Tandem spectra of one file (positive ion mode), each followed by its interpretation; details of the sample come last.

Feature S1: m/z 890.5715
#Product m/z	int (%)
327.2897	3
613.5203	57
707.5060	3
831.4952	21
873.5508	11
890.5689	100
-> Lipid: PI 37:4 (C46H81O13P, [M+NH4]+). Only the total of carbons and double bonds is known. RT = 333 s.
Assigned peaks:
  890.5689 C46H85NO13P+ (precursor)
  873.5508 C46H82O13P+
  831.4952 C43H76O13P+
  707.5060 C41H71O9+
  613.5203 C40H69O4+
  327.2897 C20H39O3+

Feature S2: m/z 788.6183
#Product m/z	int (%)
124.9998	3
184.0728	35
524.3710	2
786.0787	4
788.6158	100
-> PC 36:1, C44H86NO8P, [M+H]+; phosphatidylcholine by its class-specific fragments. RT = 452 s.
Assigned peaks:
  788.6158 C44H87NO8P+ (precursor)
  524.3710 C26H55NO7P+
  184.0728 C5H15NO4P+
  124.9998 C2H6O4P+

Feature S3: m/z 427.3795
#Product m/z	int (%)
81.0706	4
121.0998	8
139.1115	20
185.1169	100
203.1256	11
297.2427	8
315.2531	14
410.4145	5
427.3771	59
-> C26H51O4+; most likely C26H50O4 as [M+H]+. No structure assigned. Class: Fatty Acyls. Estimated probability 0.99. RT = 331 s.
Assigned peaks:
  427.3771 C26H51O4+ (precursor)
  315.2531 C18H35O4+
  297.2427 C18H33O3+
  185.1169 C10H17O3+
  139.1115 C9H15O+
  121.0998 C9H13+
  81.0706 C6H9+
Chance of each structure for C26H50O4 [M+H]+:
  Dioctyl sebacate, CCCCCCCCOC(=O)CCCCCCCCC(=O)OCCCCCCCC, p=0.30
  bis (2ethylhexyl) sebacate, CCCCC(CC)COC(=O)CCCCCCCCC(=O)OCC(CC)CCCC, p=0.14
  bis(6-methylheptyl) decanedioate, CC(C)CCCCCOC(=O)CCCCCCCCC(=O)OCCCCCC(C)C, p=0.04
  not listed, p=0.52

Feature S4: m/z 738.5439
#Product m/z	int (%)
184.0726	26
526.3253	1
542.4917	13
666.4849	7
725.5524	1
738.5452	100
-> [M+H]+ of PC O-34:5, C42H76NO7P (rule-based lipid annotation). RT = 355 s.
Assigned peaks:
  738.5452 C42H77NO7P+ (precursor)
  666.4849 C38H69NO6P+
  542.4917 C36H64NO2+
  526.3253 C28H49NO6P+
  184.0726 C5H15NO4P+

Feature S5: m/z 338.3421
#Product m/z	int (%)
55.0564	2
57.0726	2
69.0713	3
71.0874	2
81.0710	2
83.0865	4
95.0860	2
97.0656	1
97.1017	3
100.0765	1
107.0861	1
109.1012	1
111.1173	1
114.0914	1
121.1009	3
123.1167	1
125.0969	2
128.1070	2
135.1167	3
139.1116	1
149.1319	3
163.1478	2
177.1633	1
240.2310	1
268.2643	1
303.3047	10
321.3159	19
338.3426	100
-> Lipid FA 22:1 amide (C22H43NO, [M+H]+), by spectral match. Class: fatty acid amide. RT = 270 s.
Assigned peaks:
  338.3426 C22H44NO+ (precursor)
  321.3159 C22H41O+
  303.3047 C22H39+
  240.2310 C15H30NO+
  177.1633 C13H21+
  163.1478 C12H19+
  149.1319 C11H17+
  139.1116 C9H15O+
  135.1167 C10H15+
  128.1070 C7H14NO+
  125.0969 C8H13O+
  123.1167 C9H15+
  121.1009 C9H13+
  114.0914 C6H12NO+
  111.1173 C8H15+
  109.1012 C8H13+
  107.0861 C8H11+
  100.0765 C5H10NO+
  97.1017 C7H13+
  97.0656 C6H9O+
  95.0860 C7H11+
  83.0865 C6H11+
  81.0710 C6H9+

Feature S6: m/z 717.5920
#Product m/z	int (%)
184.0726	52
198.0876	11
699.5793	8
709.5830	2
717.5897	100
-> Lipid: SM 35:1;O2 (C40H81N2O6P, [M+H]+). Only the total of carbons and double bonds is known. RT = 353 s.
Assigned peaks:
  717.5897 C40H82N2O6P+ (precursor)
  699.5793 C40H80N2O5P+
  198.0876 C6H17NO4P+
  184.0726 C5H15NO4P+

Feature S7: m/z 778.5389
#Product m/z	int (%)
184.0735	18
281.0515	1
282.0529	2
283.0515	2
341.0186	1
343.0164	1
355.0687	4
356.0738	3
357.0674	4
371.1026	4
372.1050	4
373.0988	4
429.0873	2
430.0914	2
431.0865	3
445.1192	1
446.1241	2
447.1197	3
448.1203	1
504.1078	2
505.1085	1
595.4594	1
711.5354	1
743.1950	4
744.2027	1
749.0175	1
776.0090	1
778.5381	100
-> PC 36:6, C44H76NO8P, [M+H]+; phosphatidylcholine by its class-specific fragments. Only the total of carbons and double bonds is known. RT = 335 s.
Assigned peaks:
  778.5381 C44H77NO8P+ (precursor)
  711.5354 C41H76O7P+
  371.1026 C20H20O5P+
  283.0515 C16H12O3P+
  184.0735 C5H15NO4P+

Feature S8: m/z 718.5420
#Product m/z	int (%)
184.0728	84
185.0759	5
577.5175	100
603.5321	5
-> Ion formula C39H77NO8P+; adduct and structure open. Class: Glycerophospholipids. Estimated probability 1.00. RT = 413 s.
Assigned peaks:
  577.5175 C37H69O4+
  184.0728 C5H15NO4P+

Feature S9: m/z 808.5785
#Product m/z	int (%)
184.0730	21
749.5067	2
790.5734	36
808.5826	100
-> C46H83NO8P+; most likely C46H82NO8P as [M+H]+. No structure assigned. Class: Glycerophospholipids. Estimated probability 0.93. RT = 300 s.
Assigned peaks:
  808.5826 C46H83NO8P+ (precursor)
  790.5734 C46H81NO7P+
  749.5067 C43H74O8P+
  184.0730 C5H15NO4P+

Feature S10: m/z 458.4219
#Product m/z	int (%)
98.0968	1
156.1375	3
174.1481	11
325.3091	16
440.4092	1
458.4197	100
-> C27H56NO4+; most likely C27H55NO4 as [M+H]+. No structure assigned. Class: Fatty Acyls. Estimated probability 0.94. RT = 309 s.
Assigned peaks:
  458.4197 C27H56NO4+ (precursor)
  440.4092 C27H54NO3+
  325.3091 C21H41O2+
  174.1481 C9H20NO2+
  156.1375 C9H18NO+
  98.0968 C6H12N+
Chance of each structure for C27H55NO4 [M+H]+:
  CCCCCCCCCCCCCCCCCC(=O)OC(C)CN(CC(C)O)CC(C)O (in silico), p=0.10
  not listed, p=0.90

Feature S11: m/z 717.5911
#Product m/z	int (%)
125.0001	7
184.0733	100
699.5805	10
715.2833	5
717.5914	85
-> sphingomyelin; SM 35:1;O2; C40H81N2O6P; [M+H]+. RT = 380 s.
Assigned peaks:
  717.5914 C40H82N2O6P+ (precursor)
  699.5805 C40H80N2O5P+
  184.0733 C5H15NO4P+
  125.0001 C2H6O4P+

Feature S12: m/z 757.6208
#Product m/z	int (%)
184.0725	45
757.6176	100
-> Fragments are those of a sphingomyelin. Mass fits SM 38:2;O2, C43H85N2O6P, as [M+H]+. RT = 412 s.
Assigned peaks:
  757.6176 C43H86N2O6P+ (precursor)
  184.0725 C5H15NO4P+

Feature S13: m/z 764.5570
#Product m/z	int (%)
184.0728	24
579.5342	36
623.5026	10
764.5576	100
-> [M+H]+ of PC O-36:6, C44H78NO7P (rule-based lipid annotation). RT = 379 s.
Assigned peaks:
  764.5576 C44H79NO7P+ (precursor)
  579.5342 C37H71O4+
  184.0728 C5H15NO4P+

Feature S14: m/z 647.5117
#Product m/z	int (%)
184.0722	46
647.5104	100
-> Fragments are those of a sphingomyelin. Mass fits SM 30:1;O2, C35H71N2O6P, as [M+H]+. RT = 269 s.
Assigned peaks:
  647.5104 C35H72N2O6P+ (precursor)
  184.0722 C5H15NO4P+

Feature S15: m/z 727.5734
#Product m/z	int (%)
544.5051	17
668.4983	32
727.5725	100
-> C39H81N2NaO6P+; most likely C39H81N2O6P as [M+Na]+. No structure assigned. Class: Sphingolipids. Estimated probability 0.93. RT = 373 s.
Assigned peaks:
  727.5725 C39H81N2NaO6P+ (precursor)
  668.4983 C36H72NNaO6P+

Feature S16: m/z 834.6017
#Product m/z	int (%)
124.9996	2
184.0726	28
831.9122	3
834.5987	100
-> Level 3: PC 40:6 | C48H84NO8P | [M+H]+. RT = 414 s.
Assigned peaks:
  834.5987 C48H85NO8P+ (precursor)
  184.0726 C5H15NO4P+
  124.9996 C2H6O4P+

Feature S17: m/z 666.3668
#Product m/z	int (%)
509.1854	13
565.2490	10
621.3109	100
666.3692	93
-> Not annotated. RT = 284 s

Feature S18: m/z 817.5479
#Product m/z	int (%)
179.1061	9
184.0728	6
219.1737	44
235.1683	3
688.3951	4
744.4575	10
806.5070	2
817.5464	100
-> Ion formula C48H73N4O7+; adduct and structure open. Class: Benzene and substituted derivatives. Estimated probability 0.94. RT = 349 s.
Assigned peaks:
  817.5464 C48H73N4O7+ (precursor)
  744.4575 C44H62N3O7+
  688.3951 C40H54N3O7+
  235.1683 C15H23O2+
  219.1737 C15H23O+
  179.1061 C11H15O2+
Chance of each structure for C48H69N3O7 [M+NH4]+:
  CC(C)(C)c1cc(Cn2c(=O)n(Cc3cc(C(C)(C)C)c(O)c(C(C)(C)C)c3)c(=O)n(Cc3cc(C(C)(C)C)c(O)c(C(C)(C)CO)c3)c2=O)cc(C(C)(C)C)c1O (in silico), p=0.08
  CC(C)(C)c1cc(Cn2c(=O)n(Cc3cc(C(C)(C)C)c(O)c(C(C)(C)C)c3)c(=O)n(Cc3cc(C(C)(C)C)c(O)c(C(C)(C)C)c3O)c2=O)cc(C(C)(C)C)c1O (in silico), p=0.06
  not listed, p=0.86

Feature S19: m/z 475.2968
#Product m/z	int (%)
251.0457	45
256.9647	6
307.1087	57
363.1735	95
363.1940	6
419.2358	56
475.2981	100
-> C28H44O4P+; most likely C28H43O4P as [M+H]+. No structure assigned. Class: Organic phosphoric acids and derivatives. Estimated probability 0.99. RT = 344 s.
Assigned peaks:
  475.2981 C28H44O4P+ (precursor)
  419.2358 C24H36O4P+
  363.1735 C20H28O4P+
  307.1087 C16H20O4P+
  251.0457 C12H12O4P+
Chance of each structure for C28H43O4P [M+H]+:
  bis(2,4-ditert-butylphenyl) hydrogen phosphate, CC(C)(C)c1ccc(OP(=O)(O)Oc2ccc(C(C)(C)C)cc2C(C)(C)C)c(C(C)(C)C)c1, p=0.41
  not listed, p=0.59

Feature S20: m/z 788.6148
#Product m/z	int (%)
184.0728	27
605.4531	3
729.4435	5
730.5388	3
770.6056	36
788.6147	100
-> Level 3: PC 36:1 | C44H86NO8P | [M+H]+. RT = 343 s.
Assigned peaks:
  788.6147 C44H87NO8P+ (precursor)
  770.6056 C44H85NO7P+
  730.5388 C40H77NO8P+
  605.4531 C33H66O7P+
  184.0728 C5H15NO4P+

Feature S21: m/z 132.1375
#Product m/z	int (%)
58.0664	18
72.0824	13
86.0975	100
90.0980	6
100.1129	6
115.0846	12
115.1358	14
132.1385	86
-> C7H18NO+; most likely C7H17NO as [M+H]+. No structure assigned. Class: Organonitrogen compounds. Estimated probability 0.91. RT = 334 s.
Assigned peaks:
  132.1385 C7H18NO+ (precursor)
  100.1129 C6H14N+
  86.0975 C5H12N+

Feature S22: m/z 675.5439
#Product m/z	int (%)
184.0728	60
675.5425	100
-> C37H76N2O6P+; most likely C37H75N2O6P as [M+H]+. No structure assigned. Class: Sphingolipids. Estimated probability 0.98. RT = 319 s.
Assigned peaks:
  675.5425 C37H76N2O6P+ (precursor)
  184.0728 C5H15NO4P+

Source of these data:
Study design: Pregnant sheep were exposed to three doses of bisphenol A (BPA) during gestation, and plasma lipid profiles were compared with untreated controls. The aim is to test whether gestational BPA exposure alters circulating free fatty acids and causes dyslipidemia.
Run type: pooled QC
Project: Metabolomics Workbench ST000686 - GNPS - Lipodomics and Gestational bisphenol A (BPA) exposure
